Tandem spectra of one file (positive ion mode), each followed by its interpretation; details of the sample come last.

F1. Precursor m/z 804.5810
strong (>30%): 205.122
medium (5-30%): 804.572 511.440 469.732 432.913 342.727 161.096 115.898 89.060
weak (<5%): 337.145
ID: No annotation. RT = 8.3 min

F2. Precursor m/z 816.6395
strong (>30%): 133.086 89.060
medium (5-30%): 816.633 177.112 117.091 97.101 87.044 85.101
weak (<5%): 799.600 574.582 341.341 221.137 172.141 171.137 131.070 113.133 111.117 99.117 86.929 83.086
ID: Likely formula C42H86O13 ([M+NH4]+, ion C42H90NO13+). RT = 8.3 min.
Assigned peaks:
  83.086 C6H11+
  85.101 C6H13+
  87.044 C4H7O2+
  89.060 C4H9O2+
  97.101 C7H13+
  111.117 C8H15+
  117.091 C6H13O2+
  133.086 C6H13O3+
  177.112 C8H17O4+
  816.633 precursor
Candidates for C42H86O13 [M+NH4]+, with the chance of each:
  CCCCCCCCCCCCCCCCCCOCCOCCOCCOCCOCCOCCOCCOCCOCCOCCOCCOCCO: 0.30
  something else: 0.70

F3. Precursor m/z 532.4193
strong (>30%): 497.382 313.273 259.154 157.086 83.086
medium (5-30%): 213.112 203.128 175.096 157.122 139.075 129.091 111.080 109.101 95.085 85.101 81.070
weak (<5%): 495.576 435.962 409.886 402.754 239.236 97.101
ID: Ion formula probably C29H58NO7+. RT = 8.3 min.
Assigned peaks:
  81.070 C6H9+
  83.086 C6H11+
  85.101 C6H13+
  95.085 C7H11+
  97.101 C7H13+
  109.101 C8H13+
  111.080 C7H11O+
  129.091 C7H13O2+
  139.075 C8H11O2+
  157.086 C8H13O3+
  157.122 C9H17O2+
  175.096 C8H15O4+
  203.128 C10H19O4+
  213.112 C11H17O4+
  239.236 C16H31O+
  259.154 C13H23O5+
  313.273 C19H37O3+
  497.382 C29H53O6+ (H2O + NH3 lost)

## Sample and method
Species named by the depositors: Homo sapiens
Acquired on: Q Exactive
Material: surface swab
Setting: house
Extract: ethanol
Title: Homechem LCMS data
Accession: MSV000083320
